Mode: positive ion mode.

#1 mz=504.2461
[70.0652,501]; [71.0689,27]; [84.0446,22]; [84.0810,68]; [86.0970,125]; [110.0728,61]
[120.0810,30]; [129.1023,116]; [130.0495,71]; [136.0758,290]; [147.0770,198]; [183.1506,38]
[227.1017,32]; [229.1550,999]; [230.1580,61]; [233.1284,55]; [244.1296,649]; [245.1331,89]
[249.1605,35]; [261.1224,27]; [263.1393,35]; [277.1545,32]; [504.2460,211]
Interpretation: C24H34N5O7+; most likely C24H33N5O7 as [M+H]+. No structure assigned. (p = 0.93). Observed at 166 s.
Assigned peaks: 70.0652 C4H8N+ | 84.0810 C5H10N+ | 86.0970 C5H12N+ | 129.1023 C6H13N2O+ | 130.0495 C5H8NO3+ | 136.0758 C8H10NO+ | 147.0770 C5H11N2O3+ | 229.1550 C11H21N2O3+ | 233.1284 C13H17N2O2+ | 244.1296 C10H18N3O4+ | 504.2460 precursor
Structure candidates for C24H33N5O7 [M+H]+, most likely first: NC(=O)CCC(NC(=O)C1CCCN1C(=O)C(Cc1ccc(O)cc1)NC(=O)C1CCCN1)C(=O)O (in silico), p=0.16 | NC(=O)CCC(NC(=O)C1CCCN1C(=O)C1CCCN1C(=O)C(N)Cc1ccc(O)cc1)C(=O)O (in silico), p=0.04 | none of these, p=0.80

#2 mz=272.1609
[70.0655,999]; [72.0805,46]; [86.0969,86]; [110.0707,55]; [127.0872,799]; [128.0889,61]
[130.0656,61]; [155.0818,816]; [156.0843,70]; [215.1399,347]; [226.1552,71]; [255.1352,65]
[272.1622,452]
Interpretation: Composition C12H22N3O4+; not identified further. (p = 1.00). Observed at 121 s.
Assigned peaks: 70.0655 C4H8N+ | 72.0805 C4H10N+ | 86.0969 C5H12N+ | 110.0707 C5H8N3+ | 127.0872 C6H11N2O+ | 130.0656 C9H8N+ | 155.0818 C7H11N2O2+ | 215.1399 C10H19N2O3+ (loss of C2H3NO) | 226.1552 C11H20N3O2+ (loss of CH2O2) | 255.1352 C12H19N2O4+ (loss of NH3) | 272.1622 precursor

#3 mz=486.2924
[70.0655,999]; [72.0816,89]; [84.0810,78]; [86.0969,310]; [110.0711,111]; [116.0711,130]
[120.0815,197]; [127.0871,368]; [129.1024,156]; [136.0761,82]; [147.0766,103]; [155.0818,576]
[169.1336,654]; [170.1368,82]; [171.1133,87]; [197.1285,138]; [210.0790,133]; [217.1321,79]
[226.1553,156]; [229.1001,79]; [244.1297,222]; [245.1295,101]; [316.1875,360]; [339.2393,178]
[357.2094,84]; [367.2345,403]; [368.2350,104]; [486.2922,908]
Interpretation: C22H40N5O7+; most likely C22H39N5O7 as [M+H]+. No structure assigned. (p = 0.98). Observed at 112 s.
Assigned peaks: 70.0655 C4H8N+ | 72.0816 C4H10N+ | 84.0810 C5H10N+ | 86.0969 C5H12N+ | 110.0711 C5H8N3+ | 116.0711 C5H10NO2+ | 127.0871 C6H11N2O+ | 129.1024 C6H13N2O+ | 136.0761 C8H10NO+ | 147.0766 C5H11N2O3+ | 155.0818 C7H11N2O2+ | 169.1336 C9H17N2O+ | 171.1133 C8H15N2O2+ | 197.1285 C10H17N2O2+ | 210.0790 C13H10N2O+• | 226.1553 C11H20N3O2+ | 244.1297 C10H18N3O4+ | 245.1295 C14H17N2O2+ | 316.1875 C14H26N3O5+ | 367.2345 C18H31N4O4+ | 486.2922 precursor

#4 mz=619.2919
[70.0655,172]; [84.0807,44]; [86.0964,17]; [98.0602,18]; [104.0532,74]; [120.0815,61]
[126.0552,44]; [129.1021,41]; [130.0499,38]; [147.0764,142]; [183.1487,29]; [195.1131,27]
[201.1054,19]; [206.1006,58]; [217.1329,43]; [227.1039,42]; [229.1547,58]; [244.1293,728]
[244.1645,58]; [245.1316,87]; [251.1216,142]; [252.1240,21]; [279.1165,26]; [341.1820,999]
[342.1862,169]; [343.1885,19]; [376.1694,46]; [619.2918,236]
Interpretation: C29H43N6O7S+; most likely C29H42N6O7S as [M+H]+. No structure assigned. Likely class: Polypeptides. (p = 0.92). Observed at 150 s.
Assigned peaks: 70.0655 C4H8N+ | 84.0807 C5H10N+ | 104.0532 C4H10NS+ | 126.0552 C6H8NO2+ | 129.1021 C6H13N2O+ | 147.0764 C5H11N2O3+ | 206.1006 C12H16NS+ | 217.1329 C13H17N2O+ | 229.1547 C11H21N2O3+ | 244.1293 C10H18N3O4+ | 251.1216 C13H19N2OS+ | 341.1820 C15H25N4O5+ | 619.2918 precursor
Structure candidates for C29H42N6O7S [M+H]+, most likely first: CSCCC(N)C(=O)NC(Cc1ccccc1)C(=O)N1CCCC1C(=O)N1CCCC1C(=O)NC(CCC(N)=O)C(=O)O (in silico), p=0.22 | none of these, p=0.78

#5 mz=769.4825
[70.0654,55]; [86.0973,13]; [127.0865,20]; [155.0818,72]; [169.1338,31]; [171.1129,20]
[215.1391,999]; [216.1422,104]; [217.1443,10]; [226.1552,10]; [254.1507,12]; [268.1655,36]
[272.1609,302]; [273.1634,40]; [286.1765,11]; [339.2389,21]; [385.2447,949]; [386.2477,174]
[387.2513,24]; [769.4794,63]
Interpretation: Composition C36H65N8O10+; not identified further. Likely class: Polypeptides. (p = 0.99). Observed at 113 s.
Assigned peaks: 70.0654 C4H8N+ | 155.0818 C7H11N2O2+ | 215.1391 C10H19N2O3+ | 769.4794 precursor

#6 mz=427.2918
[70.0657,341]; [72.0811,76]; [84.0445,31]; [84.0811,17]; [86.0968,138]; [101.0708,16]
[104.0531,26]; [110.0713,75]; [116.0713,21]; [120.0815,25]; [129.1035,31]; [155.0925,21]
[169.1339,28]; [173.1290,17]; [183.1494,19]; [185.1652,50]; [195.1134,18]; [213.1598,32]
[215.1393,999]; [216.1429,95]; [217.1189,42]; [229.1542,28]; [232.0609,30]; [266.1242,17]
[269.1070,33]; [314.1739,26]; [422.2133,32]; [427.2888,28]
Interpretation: C21H39N4O5+; most likely C21H38N4O5 as [M+H]+. No structure assigned. (p = 0.96). Observed at 106 s.
Assigned peaks: 70.0657 C4H8N+ | 72.0811 C4H10N+ | 86.0968 C5H12N+ | 110.0713 C5H8N3+ | 185.1652 C10H21N2O+ | 215.1393 C10H19N2O3+ | 217.1189 C9H17N2O4+ | 427.2888 precursor
Structure candidates for C21H38N4O5 [M+H]+, most likely first: CC(C)CC(NC(=O)C(N)C(C)C)C(=O)N1CCCC1C(=O)NC(C(=O)O)C(C)C, p=0.15 | CCC(C)C(NC(=O)C(N)C(C)C)C(=O)N1CCCC1C(=O)NC(C(=O)O)C(C)C (in silico), p=0.07 | none of these, p=0.78

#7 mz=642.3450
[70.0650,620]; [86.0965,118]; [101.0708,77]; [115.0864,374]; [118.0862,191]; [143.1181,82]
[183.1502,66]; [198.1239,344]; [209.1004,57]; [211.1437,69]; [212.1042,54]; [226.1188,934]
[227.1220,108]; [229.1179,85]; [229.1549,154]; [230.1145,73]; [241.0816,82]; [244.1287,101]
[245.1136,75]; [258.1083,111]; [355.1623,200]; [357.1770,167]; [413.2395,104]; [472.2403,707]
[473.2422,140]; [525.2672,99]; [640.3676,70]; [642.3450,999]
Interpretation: C28H48N7O10+; most likely C28H47N7O10 as [M+H]+. No structure assigned. (p = 0.95). Observed at 227 s.
Assigned peaks: 70.0650 C4H8N+ | 86.0965 C5H12N+ | 101.0708 C4H9N2O+ | 115.0864 C5H11N2O+ | 118.0862 C5H12NO2+ | 143.1181 C7H15N2O+ | 198.1239 C9H16N3O2+ | 211.1437 C11H19N2O2+ | 226.1188 C10H16N3O3+ | 229.1179 C10H17N2O4+ | 229.1549 C11H21N2O3+ | 241.0816 C10H13N2O5+ | 244.1287 C10H18N3O4+ | 258.1083 C10H16N3O5+ | 355.1623 C15H23N4O6+ | 472.2403 C20H34N5O8+ | 642.3450 precursor

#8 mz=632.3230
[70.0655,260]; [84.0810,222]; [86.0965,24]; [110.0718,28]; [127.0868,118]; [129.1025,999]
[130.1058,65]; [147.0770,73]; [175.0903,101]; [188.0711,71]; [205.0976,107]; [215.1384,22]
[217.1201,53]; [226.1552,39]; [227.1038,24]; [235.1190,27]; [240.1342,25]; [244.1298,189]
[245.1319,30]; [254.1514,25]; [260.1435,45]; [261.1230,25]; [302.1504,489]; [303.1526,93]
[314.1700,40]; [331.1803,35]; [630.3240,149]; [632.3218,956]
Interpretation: C30H46N7O6S+; most likely C30H45N7O6S as [M+H]+. No structure assigned. (p = 0.95). Observed at 109 s.
Assigned peaks: 70.0655 C4H8N+ | 84.0810 C5H10N+ | 127.0868 C6H11N2O+ | 129.1025 C6H13N2O+ | 147.0770 C5H11N2O3+ | 175.0903 C7H15N2OS+ | 205.0976 C11H13N2O2+ | 217.1201 C10H13N6+ | 632.3218 precursor
Structure candidates for C30H45N7O6S [M+H]+, most likely first: CSCCC(NC(=O)C(C)N)C(=O)NC(CCCCN)C(=O)N1CCCC1C(=O)NC(Cc1c[nH]c2ccccc12)C(=O)O, p=0.53 | none of these, p=0.47

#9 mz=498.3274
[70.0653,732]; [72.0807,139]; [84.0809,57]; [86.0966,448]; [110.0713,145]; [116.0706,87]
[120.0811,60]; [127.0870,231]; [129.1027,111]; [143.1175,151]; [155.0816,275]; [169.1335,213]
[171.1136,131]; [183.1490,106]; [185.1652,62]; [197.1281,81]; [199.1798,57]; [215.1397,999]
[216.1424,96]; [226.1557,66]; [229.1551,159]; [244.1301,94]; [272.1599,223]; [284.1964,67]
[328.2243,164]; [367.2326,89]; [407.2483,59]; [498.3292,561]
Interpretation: C24H44N5O6+; most likely C24H43N5O6 as [M+H]+. No structure assigned. (p = 0.99). Observed at 262 s.
Assigned peaks: 70.0653 C4H8N+ | 72.0807 C4H10N+ | 84.0809 C5H10N+ | 86.0966 C5H12N+ | 110.0713 C5H8N3+ | 116.0706 C5H10NO2+ | 127.0870 C6H11N2O+ | 129.1027 C6H13N2O+ | 143.1175 C7H15N2O+ | 155.0816 C7H11N2O2+ | 169.1335 C9H17N2O+ | 171.1136 C8H15N2O2+ | 185.1652 C10H21N2O+ | 197.1281 C10H17N2O2+ | 199.1798 C11H23N2O+ | 215.1397 C10H19N2O3+ | 226.1557 C11H20N3O2+ | 229.1551 C11H21N2O3+ | 244.1301 C10H18N3O4+ | 272.1599 C12H22N3O4+ | 284.1964 C14H26N3O3+ | 328.2243 C16H30N3O4+ | 367.2326 C18H31N4O4+ | 498.3292 precursor

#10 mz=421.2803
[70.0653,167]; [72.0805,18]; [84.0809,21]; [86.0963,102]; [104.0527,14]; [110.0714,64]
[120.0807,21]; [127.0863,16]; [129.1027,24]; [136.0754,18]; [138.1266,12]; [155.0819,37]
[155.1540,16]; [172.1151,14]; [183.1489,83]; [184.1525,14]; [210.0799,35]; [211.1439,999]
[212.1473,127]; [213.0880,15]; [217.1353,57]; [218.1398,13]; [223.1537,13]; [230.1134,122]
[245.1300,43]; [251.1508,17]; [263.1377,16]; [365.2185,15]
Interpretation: Composition C22H37N4O4+; not identified further. (p = 1.00). Observed at 218 s.
Assigned peaks: 70.0653 C4H8N+ | 86.0963 C5H12N+ | 110.0714 C5H8N3+ | 211.1439 C11H19N2O2+ | 230.1134 C9H16N3O4+

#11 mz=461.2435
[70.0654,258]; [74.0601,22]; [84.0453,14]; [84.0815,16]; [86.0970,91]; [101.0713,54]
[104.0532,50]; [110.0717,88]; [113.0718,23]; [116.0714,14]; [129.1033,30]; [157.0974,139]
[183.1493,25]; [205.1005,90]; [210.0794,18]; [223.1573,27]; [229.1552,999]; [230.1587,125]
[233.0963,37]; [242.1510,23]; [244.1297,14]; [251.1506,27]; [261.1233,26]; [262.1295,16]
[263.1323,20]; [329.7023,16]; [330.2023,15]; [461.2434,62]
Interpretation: Composition C20H37N4O6S+; not identified further. Likely class: Carboxylic acids and derivatives. (p = 1.00). Observed at 104 s.
Assigned peaks: 70.0654 C4H8N+ | 86.0970 C5H12N+ | 101.0713 C4H9N2O+ | 104.0532 C4H10NS+ | 110.0717 C5H8N3+ | 157.0974 C7H13N2O2+ | 229.1552 C11H21N2O3+ | 461.2434 precursor

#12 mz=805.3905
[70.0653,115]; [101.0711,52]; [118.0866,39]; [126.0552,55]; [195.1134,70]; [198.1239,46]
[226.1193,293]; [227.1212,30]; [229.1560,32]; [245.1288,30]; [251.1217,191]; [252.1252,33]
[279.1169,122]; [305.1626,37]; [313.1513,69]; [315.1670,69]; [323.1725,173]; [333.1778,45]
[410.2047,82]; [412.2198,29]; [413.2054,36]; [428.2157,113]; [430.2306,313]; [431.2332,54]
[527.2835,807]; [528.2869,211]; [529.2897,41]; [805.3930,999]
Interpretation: C37H57N8O10S+; most likely C37H56N8O10S as [M+H]+. No structure assigned. (p = 0.90). Observed at 254 s.
Assigned peaks: 70.0653 C4H8N+ | 101.0711 C4H9N2O+ | 118.0866 C5H12NO2+ | 126.0552 C6H8NO2+ | 198.1239 C9H16N3O2+ | 226.1193 C10H16N3O3+ | 410.2047 C18H28N5O6+ | 805.3930 precursor
Structure candidates for C37H56N8O10S [M+H]+, most likely first: CSCCC(N)C(=O)NC(Cc1ccccc1)C(=O)N1CCCC1C(=O)N1CCCC1C(=O)NC(CCC(N)=O)C(=O)NC(CO)C(=O)NC(C(=O)O)C(C)C (in silico), p=0.19 | none of these, p=0.81

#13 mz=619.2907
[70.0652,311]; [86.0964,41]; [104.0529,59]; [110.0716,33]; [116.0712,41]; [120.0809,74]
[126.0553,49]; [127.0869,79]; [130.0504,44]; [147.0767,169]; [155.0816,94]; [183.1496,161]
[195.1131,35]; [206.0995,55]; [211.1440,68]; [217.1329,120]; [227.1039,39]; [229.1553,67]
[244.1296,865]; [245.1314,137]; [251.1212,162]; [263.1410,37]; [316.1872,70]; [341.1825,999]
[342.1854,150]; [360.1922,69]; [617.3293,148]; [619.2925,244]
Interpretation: C29H43N6O7S+; most likely C29H42N6O7S as [M+H]+. No structure assigned. (p = 0.95). Observed at 238 s.
Assigned peaks: 70.0652 C4H8N+ | 86.0964 C5H12N+ | 104.0529 C4H10NS+ | 116.0712 C5H10NO2+ | 126.0553 C6H8NO2+ | 127.0869 C6H11N2O+ | 130.0504 C5H8NO3+ | 147.0767 C5H11N2O3+ | 155.0816 C7H11N2O2+ | 206.0995 C12H16NS+ | 211.1440 C11H19N2O2+ | 217.1329 C13H17N2O+ | 229.1553 C11H21N2O3+ | 244.1296 C10H18N3O4+ | 251.1212 C13H19N2OS+ | 316.1872 C14H26N3O5+ | 341.1825 C15H25N4O5+ | 619.2925 precursor
Structure candidates for C29H42N6O7S [M+H]+, most likely first: CSCCC(N)C(=O)NC(Cc1ccccc1)C(=O)N1CCCC1C(=O)N1CCCC1C(=O)NC(CCC(N)=O)C(=O)O (in silico), p=0.23 | none of these, p=0.77

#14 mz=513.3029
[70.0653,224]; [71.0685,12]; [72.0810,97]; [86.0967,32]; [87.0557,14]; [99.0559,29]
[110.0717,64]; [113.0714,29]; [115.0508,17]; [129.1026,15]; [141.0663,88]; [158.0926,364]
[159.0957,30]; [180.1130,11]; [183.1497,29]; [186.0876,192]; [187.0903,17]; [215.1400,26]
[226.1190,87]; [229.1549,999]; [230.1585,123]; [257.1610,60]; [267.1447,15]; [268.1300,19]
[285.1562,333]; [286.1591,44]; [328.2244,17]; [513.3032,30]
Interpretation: C23H41N6O7+; most likely C23H40N6O7 as [M+H]+. No structure assigned. (p = 0.94). Observed at 182 s.
Assigned peaks: 70.0653 C4H8N+ | 72.0810 C4H10N+ | 110.0717 C5H8N3+ | 141.0663 C6H9N2O2+ | 158.0926 C6H12N3O2+ | 186.0876 C7H12N3O3+ | 226.1190 C10H16N3O3+ | 229.1549 C11H21N2O3+ | 257.1610 C11H21N4O3+ | 285.1562 C12H21N4O4+ | 513.3032 precursor
Structure candidates for C23H40N6O7 [M+H]+, most likely first: CCC(C)C(NC(=O)C1CCCN1C(=O)C(NC(=O)C(C)NC(=O)C(N)CC(N)=O)C(C)C)C(=O)O (in silico), p=0.10 | CC(C)CC(NC(=O)C1CCCN1C(=O)C(NC(=O)C(C)NC(=O)C(N)CC(N)=O)C(C)C)C(=O)O (in silico), p=0.04 | none of these, p=0.86

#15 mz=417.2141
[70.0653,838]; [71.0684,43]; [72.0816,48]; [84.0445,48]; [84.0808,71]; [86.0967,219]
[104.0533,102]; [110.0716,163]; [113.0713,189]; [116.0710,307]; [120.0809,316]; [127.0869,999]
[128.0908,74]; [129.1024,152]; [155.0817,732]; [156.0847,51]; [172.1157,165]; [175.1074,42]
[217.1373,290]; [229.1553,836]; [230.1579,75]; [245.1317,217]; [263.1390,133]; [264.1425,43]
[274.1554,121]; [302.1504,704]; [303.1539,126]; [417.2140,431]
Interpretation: C21H29N4O5+; most likely C21H28N4O5 as [M+H]+. No structure assigned. (p = 0.92). Observed at 185 s.
Assigned peaks: 70.0653 C4H8N+ | 72.0816 C4H10N+ | 84.0445 C4H6NO+ | 84.0808 C5H10N+ | 86.0967 C5H12N+ | 110.0716 C5H8N3+ | 113.0713 C5H9N2O+ | 116.0710 C5H10NO2+ | 127.0869 C6H11N2O+ | 129.1024 C6H13N2O+ | 155.0817 C7H11N2O2+ | 175.1074 C7H15N2O3+ | 229.1553 C11H21N2O3+ | 245.1317 C19H17+ | 263.1390 C14H19N2O3+ | 274.1554 C15H20N3O2+ | 302.1504 C16H20N3O3+ | 417.2140 precursor
Structure candidates for C21H28N4O5 [M+H]+, most likely first: NCC(=O)N1CCCC1C(=O)NC(Cc1ccccc1)C(=O)N1CCCC1C(=O)O (in silico), p=0.19 | none of these, p=0.81

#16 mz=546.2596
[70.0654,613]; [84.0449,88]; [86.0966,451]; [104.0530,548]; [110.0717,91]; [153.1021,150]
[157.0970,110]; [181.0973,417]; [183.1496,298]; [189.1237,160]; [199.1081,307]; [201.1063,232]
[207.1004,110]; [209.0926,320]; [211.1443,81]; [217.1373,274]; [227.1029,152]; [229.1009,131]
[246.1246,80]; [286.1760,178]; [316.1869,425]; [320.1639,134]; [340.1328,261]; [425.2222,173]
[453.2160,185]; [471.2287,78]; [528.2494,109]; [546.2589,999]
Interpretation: C23H40N5O8S+; most likely C23H39N5O8S as [M+H]+. No structure assigned. (p = 0.92). Observed at 146 s.
Assigned peaks: 70.0654 C4H8N+ | 84.0449 C4H6NO+ | 86.0966 C5H12N+ | 104.0530 C4H10NS+ | 110.0717 C5H8N3+ | 153.1021 C8H13N2O+ | 157.0970 C7H13N2O2+ | 181.0973 C9H13N2O2+ | 189.1237 C8H17N2O3+ | 199.1081 C9H15N2O3+ | 201.1063 C9H17N2OS+ | 207.1004 C10H13N3O2+• | 209.0926 C10H13N2O3+ | 211.1443 C11H19N2O2+ | 217.1373 C10H21N2OS+ | 227.1029 C10H15N2O4+ | 246.1246 C13H16N3O2+ | 286.1760 C13H24N3O4+ | 316.1869 C14H26N3O5+ | 340.1328 C15H22N3O4S+ | 453.2160 C21H33N4O5S+ (loss of C2H7NO3) | 471.2287 C21H35N4O6S+ (loss of C2H5NO2) | 528.2494 C23H38N5O7S+ (loss of H2O) | 546.2589 precursor

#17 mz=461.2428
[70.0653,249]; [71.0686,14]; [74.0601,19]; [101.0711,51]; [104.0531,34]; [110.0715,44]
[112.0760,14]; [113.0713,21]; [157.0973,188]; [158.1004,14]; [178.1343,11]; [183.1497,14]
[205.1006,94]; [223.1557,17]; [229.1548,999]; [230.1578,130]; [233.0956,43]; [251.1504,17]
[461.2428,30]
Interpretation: Composition C20H37N4O6S+; not identified further. (p = 1.00). Observed at 178 s.
Assigned peaks: 70.0653 C4H8N+ | 101.0711 C4H9N2O+ | 110.0715 C5H8N3+ | 157.0973 C7H13N2O2+ | 229.1548 C11H21N2O3+ | 461.2428 precursor

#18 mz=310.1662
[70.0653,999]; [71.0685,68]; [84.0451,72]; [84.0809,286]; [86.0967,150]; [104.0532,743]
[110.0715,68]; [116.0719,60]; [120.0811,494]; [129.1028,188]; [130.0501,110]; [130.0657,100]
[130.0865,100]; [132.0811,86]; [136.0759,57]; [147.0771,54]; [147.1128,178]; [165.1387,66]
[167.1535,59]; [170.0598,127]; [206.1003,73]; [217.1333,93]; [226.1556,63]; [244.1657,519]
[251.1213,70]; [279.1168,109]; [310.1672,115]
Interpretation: Composition C16H24NO5+; not identified further. Possibly formed in the source. (p = 0.95). Observed at 157 s.
Assigned peaks: 70.0653 C4H8N+ | 84.0451 C4H6NO+ | 84.0809 C5H10N+ | 86.0967 C5H12N+ | 130.0501 C5H8NO3+ | 130.0657 C9H8N+ | 130.0865 C6H12NO2+ | 132.0811 C9H10N+ | 136.0759 C8H10NO+ | 170.0598 C11H8NO+ | 310.1672 precursor

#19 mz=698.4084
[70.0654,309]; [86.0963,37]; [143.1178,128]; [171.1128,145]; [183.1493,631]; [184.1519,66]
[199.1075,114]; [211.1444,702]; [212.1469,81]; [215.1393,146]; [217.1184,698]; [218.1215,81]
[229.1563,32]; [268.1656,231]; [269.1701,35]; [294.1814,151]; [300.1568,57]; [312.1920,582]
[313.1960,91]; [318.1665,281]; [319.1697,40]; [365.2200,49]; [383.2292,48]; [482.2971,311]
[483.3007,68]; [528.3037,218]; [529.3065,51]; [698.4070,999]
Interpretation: C32H56N7O10+; most likely C32H55N7O10 as [M+H]+. No structure assigned. (p = 0.98). Observed at 201 s.
Assigned peaks: 70.0654 C4H8N+ | 86.0963 C5H12N+ | 143.1178 C7H15N2O+ | 171.1128 C8H15N2O2+ | 199.1075 C9H15N2O3+ | 211.1444 C11H19N2O2+ | 215.1393 C10H19N2O3+ | 217.1184 C9H17N2O4+ | 268.1656 C13H22N3O3+ | 294.1814 C15H24N3O3+ | 528.3037 C24H42N5O8+ | 698.4070 precursor

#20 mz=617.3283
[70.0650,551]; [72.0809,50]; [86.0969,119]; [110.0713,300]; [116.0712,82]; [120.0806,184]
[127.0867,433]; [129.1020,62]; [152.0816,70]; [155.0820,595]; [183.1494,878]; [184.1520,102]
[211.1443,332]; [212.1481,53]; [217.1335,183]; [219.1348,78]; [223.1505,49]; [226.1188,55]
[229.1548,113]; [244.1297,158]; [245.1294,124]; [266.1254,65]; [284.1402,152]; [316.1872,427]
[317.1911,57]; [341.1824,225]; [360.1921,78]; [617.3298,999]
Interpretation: C30H45N6O8+; most likely C30H44N6O8 as [M+H]+. No structure assigned. Likely class: Polypeptides. (p = 0.96). Observed at 262 s.
Assigned peaks: 70.0650 C4H8N+ | 72.0809 C4H10N+ | 86.0969 C5H12N+ | 110.0713 C5H8N3+ | 116.0712 C5H10NO2+ | 127.0867 C6H11N2O+ | 129.1020 C6H13N2O+ | 152.0816 C7H10N3O+ | 155.0820 C7H11N2O2+ | 211.1443 C11H19N2O2+ | 217.1335 C13H17N2O+ | 223.1505 C6H19N6O3+ | 226.1188 C10H16N3O3+ | 229.1548 C11H21N2O3+ | 244.1297 C10H18N3O4+ | 245.1294 C14H17N2O2+ | 266.1254 C11H16N5O3+ | 284.1402 C16H18N3O2+ | 316.1872 C14H26N3O5+ | 341.1824 C15H25N4O5+ | 360.1921 C19H26N3O4+ | 617.3298 precursor
Structure candidates for C30H44N6O8 [M+H]+, most likely first: CC(C)CC(NC(=O)C1CCCN1C(=O)C(Cc1ccccc1)NC(=O)C1CCCN1C(=O)CN)C(=O)NC(CO)C(=O)O (in silico), p=0.08 | CCC(C)C(NC(=O)C1CCCN1C(=O)C(Cc1ccccc1)NC(=O)C1CCCN1C(=O)CN)C(=O)NC(CO)C(=O)O (in silico), p=0.08 | none of these, p=0.84

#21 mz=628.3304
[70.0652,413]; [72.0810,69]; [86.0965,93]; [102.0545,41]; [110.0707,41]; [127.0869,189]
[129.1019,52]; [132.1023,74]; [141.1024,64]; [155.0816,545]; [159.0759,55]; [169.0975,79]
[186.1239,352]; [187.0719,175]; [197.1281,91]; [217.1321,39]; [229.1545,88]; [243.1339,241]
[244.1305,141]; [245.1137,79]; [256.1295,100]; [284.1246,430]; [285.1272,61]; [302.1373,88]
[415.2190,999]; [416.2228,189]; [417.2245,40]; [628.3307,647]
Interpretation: C27H46N7O10+; most likely C27H45N7O10 as [M+H]+. No structure assigned. Likely class: Carboxylic acids and derivatives. (p = 0.91). Observed at 186 s.
Assigned peaks: 70.0652 C4H8N+ | 72.0810 C4H10N+ | 86.0965 C5H12N+ | 102.0545 C4H8NO2+ | 110.0707 C5H8N3+ | 127.0869 C6H11N2O+ | 129.1019 C6H13N2O+ | 132.1023 C6H14NO2+ | 141.1024 C7H13N2O+ | 155.0816 C7H11N2O2+ | 159.0759 C6H11N2O3+ | 169.0975 C8H13N2O2+ | 186.1239 C8H16N3O2+ | 197.1281 C10H17N2O2+ | 229.1545 C11H21N2O3+ | 243.1339 C11H19N2O4+ | 302.1373 C13H16N7O2+ | 415.2190 C18H31N4O7+ | 628.3307 precursor

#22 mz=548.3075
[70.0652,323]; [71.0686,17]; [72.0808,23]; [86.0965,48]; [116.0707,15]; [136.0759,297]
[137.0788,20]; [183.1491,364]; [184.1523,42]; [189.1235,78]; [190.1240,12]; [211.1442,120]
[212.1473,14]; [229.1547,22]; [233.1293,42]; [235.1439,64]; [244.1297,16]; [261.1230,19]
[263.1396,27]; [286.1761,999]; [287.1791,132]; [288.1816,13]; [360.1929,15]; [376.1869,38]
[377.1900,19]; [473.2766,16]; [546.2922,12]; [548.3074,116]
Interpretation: C27H42N5O7+; most likely C27H41N5O7 as [M+H]+. No structure assigned. (p = 0.97). Observed at 213 s.
Assigned peaks: 70.0652 C4H8N+ | 86.0965 C5H12N+ | 136.0759 C8H10NO+ | 189.1235 C8H17N2O3+ | 211.1442 C11H19N2O2+ | 233.1293 C13H17N2O2+ | 235.1439 C13H19N2O2+ | 286.1761 C13H24N3O4+ | 548.3074 precursor
Structure candidates for C27H41N5O7 [M+H]+, most likely first: CC(C)CC(NC(=O)C1CCCN1C(=O)C(NC(=O)C(N)Cc1ccc(O)cc1)C(C)C)C(=O)NCC(=O)O (in silico), p=0.07 | CCC(C)C(NC(=O)C1CCCN1C(=O)C(NC(=O)C(N)Cc1ccc(O)cc1)C(C)C)C(=O)NCC(=O)O (in silico), p=0.04 | none of these, p=0.89

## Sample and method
Acquired on: impact
Treatment: untreated control
Run type: medium control
Medium: LB
Project: Burkholderia trimethoprim LB
